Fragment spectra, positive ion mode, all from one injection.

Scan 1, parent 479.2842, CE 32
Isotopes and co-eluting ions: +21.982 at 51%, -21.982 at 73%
strong (>30%): 251.1367 [C11H20N2NaO3+]
medium (5-30%): 60.0447 [C2H6NO+] 70.0654 [C4H8N+] 84.0445 [C4H6NO+] 84.0807 [C5H10N+] 86.0964 [C5H12N+] 110.0717 [C5H8N3+] 129.1022 [C6H13N2O+] 131.0831 138.0526 [C5H9NNaO2+] 154.0833
weak (<5%): 271.1092
Annotation: Composition C22H40N4NaO6+; not identified further. Class: Carboxylic acids and derivatives. Observed at 4.9 min.

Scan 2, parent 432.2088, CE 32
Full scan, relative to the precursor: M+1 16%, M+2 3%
strong (>30%): 86.0965 [C5H12N+] 170.0448 [C7H8NO4+] 187.0714 [C7H11N2O4+] 201.1234 [C9H17N2O3+] 204.0979 [C7H14N3O4+] 229.1180 [C10H17N2O4+]
medium (5-30%): 70.0289 [C3H4NO+] 87.0553 [C3H7N2O+] 124.0396 [C6H6NO2+] 145.0610 [C5H9N2O3+] 155.1183 [C8H15N2O+] 183.1131 [C9H15N2O2+] 184.0979 [C9H14NO3+] 186.0877 [C7H12N3O3+] 343.1621 [C14H23N4O6+ (loss of C3H7NO2)] 344.1446 [C14H22N3O7+ (loss of C3H8N2O)] 387.1881 [C16H27N4O7+ (loss of CH3NO)] 415.1813 [C17H27N4O8+ (loss of NH3)]
weak (<5%): 158.0934 [C6H12N3O2+] 169.0613 [C7H9N2O3+]
Annotation: Ion C17H30N5O8+, likely [M+H]+ of C17H29N5O8; structure open. Class: Polypeptides. Observed at 4.9 min.

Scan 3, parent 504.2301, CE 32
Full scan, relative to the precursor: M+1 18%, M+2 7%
strong (>30%): 84.0445 [C4H6NO+] 86.0965 [C5H12N+] 102.0550 [C4H8NO2+] 132.1018 [C6H14NO2+] 181.0612 [C8H9N2O3+] 226.0827 [C9H12N3O4+] 227.0663 [C9H11N2O5+] 328.1128 355.1262 356.1094 [C14H18N3O8+ (loss of C6H16N2O2)] 373.1357 [C14H21N4O8+ (loss of C6H13NO2)] 486.2200 [C20H32N5O9+ (loss of H2O)] 504.2328 [precursor]
medium (5-30%): 70.0653 [C4H8N+] 83.0604 [C4H7N2+] 101.0712 [C4H9N2O+] 110.0712 [C5H8N3+] 129.0666 [C5H9N2O2+] 130.0500 [C5H8NO3+] 139.0501 [C6H7N2O2+] 180.0760 [C8H10N3O2+] 182.0443 [C8H8NO4+] 197.1280 [C10H17N2O2+] 199.0718 [C8H11N2O4+] 209.0554 [C9H9N2O4+] 213.1236 [C10H17N2O3+] 217.0834 243.1333 [C11H19N2O4+] 244.0926 [C9H14N3O5+] 245.0769 [C9H13N2O6+] 310.1030 [C13H16N3O6+ (loss of C7H18N2O4)] 310.1776 [C17H26O5+•] 327.1294 338.0990 [C16H18O8+•] 423.1834 487.2090
Annotation: Ion C20H34N5O10+, likely [M+H]+ of C20H33N5O10; structure open. Observed at 4.9 min.

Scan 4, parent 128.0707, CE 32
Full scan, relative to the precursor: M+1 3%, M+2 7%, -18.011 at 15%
strong (>30%): 82.0652 [C5H8N+ (loss of CH2O2)] 128.0701 [precursor]
medium (5-30%): 55.0544 [C4H7+ (loss of C2H3NO2)] 57.0451 100.0755 [C5H10NO+ (loss of CO)] 115.0148
weak (<5%): 110.0595 [C6H8NO+ (loss of H2O)]
Annotation: Composition C6H10NO2+; not identified further. Class: Carboxylic acids and derivatives. Observed at 5.0 min.
Chance of each structure: 0.12 2,3,4,5-tetrahydropyridine-2-carboxylic acid, O=C(O)C1CCCC=N1 as [M+H]+; 0.06 O=C(O)C1CCC(O)CN1 as [M+H-H2O]+; 0.04 Allysine, NC(CCCC=O)C(=O)O as [M+H-H2O]+; 0.78 none of these

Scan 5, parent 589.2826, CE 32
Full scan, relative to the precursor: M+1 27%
strong (>30%): 72.0808 [C4H10N+] 84.0443 [C4H6NO+] 110.0718 [C5H8N3+] 226.0822 [C9H12N3O4+] 247.1284 [C10H19N2O5+] 298.1394 [C13H20N3O5+] 325.1511 [C14H21N4O5+] 326.1345 [C14H20N3O6+] 343.1614 571.2720 [C24H39N6O10+ (loss of H2O)] 589.2828 [precursor]
medium (5-30%): 60.0447 [C2H6NO+] 70.0650 [C4H8N+] 83.0599 [C4H7N2+] 84.0810 [C5H10N+] 86.0965 [C5H12N+] 101.0710 [C4H9N2O+] 105.0652 [C3H9N2O2+] 129.0679 129.1030 [C6H13N2O+] 148.0592 180.0773 [C8H10N3O2+] 181.0607 [C8H9N2O3+] 187.1078 [C8H15N2O3+] 198.0864 [C6H10N6O2+•] 199.0719 209.0554 [C9H9N2O4+] 227.0654 [C7H9N5O4+•] 244.0934 [C9H14N3O5+] 280.1302 [C13H18N3O4+] 297.1563 [C13H21N4O4+] 315.1615 397.2061 424.2131 425.2057 442.2290
Annotation: Ion C24H41N6O11+, likely [M+H]+ of C24H40N6O11; structure open. Class: Carboxylic acids and derivatives. Observed at 5.0 min.

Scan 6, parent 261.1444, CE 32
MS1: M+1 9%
strong (>30%): 84.0445 [C4H6NO+ (loss of C7H15NO4)] 86.0965 [C5H12N+ (loss of C6H9NO5)] 132.1021 [C6H14NO2+ (loss of C5H7NO3)] 261.1443 [precursor]
medium (5-30%): 130.0501 [C5H8NO3+ (loss of C6H13NO2)] 170.1177 [C9H16NO2+ (loss of C2H5NO3)] 198.1127 [C10H16NO3+ (loss of CH5NO2)] 244.1182 [C11H18NO5+ (loss of NH3)]
Annotation: C11H20N2O5, seen as [M+H]+. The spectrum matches gamma-Glutamylleucine, CC(C)CC(NC(=O)CCC(N)C(=O)O)C(=O)O (MSI level 2). No standard was run, so an isomer is possible. Observed at 5.0 min.

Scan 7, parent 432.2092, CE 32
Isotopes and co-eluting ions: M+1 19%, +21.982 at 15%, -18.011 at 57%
strong (>30%): 201.1234 [C9H17N2O3+] 204.0980 [C7H14N3O4+]
medium (5-30%): 86.0964 [C5H12N+] 87.0554 [C3H7N2O+] 88.0394 [C3H6NO2+] 124.0398 [C6H6NO2+] 141.1024 [C7H13N2O+] 145.0599 156.1029 [C8H14NO2+] 170.0447 [C7H8NO4+] 183.1129 [C9H15N2O2+] 186.0881 [C7H12N3O3+] 187.0711 [C7H11N2O4+] 229.1188 [C10H17N2O4+] 343.1625 [C14H23N4O6+ (loss of C3H7NO2)] 344.1450 [C14H22N3O7+ (loss of C3H8N2O)] 415.1819 [C17H27N4O8+ (loss of NH3)]
weak (<5%): 84.0805 [C5H10N+] 110.0715 [C5H8N3+]
Annotation: Ion C17H30N5O8+, likely [M+H]+ of C17H29N5O8; structure open. Class: Polypeptides. Observed at 5.0 min.

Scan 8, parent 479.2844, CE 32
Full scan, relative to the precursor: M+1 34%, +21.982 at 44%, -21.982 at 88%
strong (>30%): 251.1365 [C11H20N2NaO3+]
medium (5-30%): 70.0650 [C4H8N+] 72.0809 [C4H10N+] 84.0808 [C5H10N+] 86.0960 [C5H12N+] 110.0714 [C5H8N3+] 138.0528 [C5H9NNaO2+] 154.0843 [C6H13NNaO2+] 253.0946
weak (<5%): 84.0443 [C4H6NO+] 129.1024 [C6H13N2O+]
Annotation: Composition C22H40N4NaO6+; not identified further. Class: Carboxylic acids and derivatives. Observed at 5.0 min.

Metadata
Species: Homo sapiens
Mass spectrometer: Thermo Q Exactive HF-X Orbitrap
Study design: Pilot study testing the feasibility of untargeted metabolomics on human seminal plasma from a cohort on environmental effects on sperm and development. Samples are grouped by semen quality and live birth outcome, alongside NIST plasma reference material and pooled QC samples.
Material: seminal plasma
Clinical group: normal semen quality
Birth outcome: Live birth
Sample metadata: seminal quality: NSQ
Data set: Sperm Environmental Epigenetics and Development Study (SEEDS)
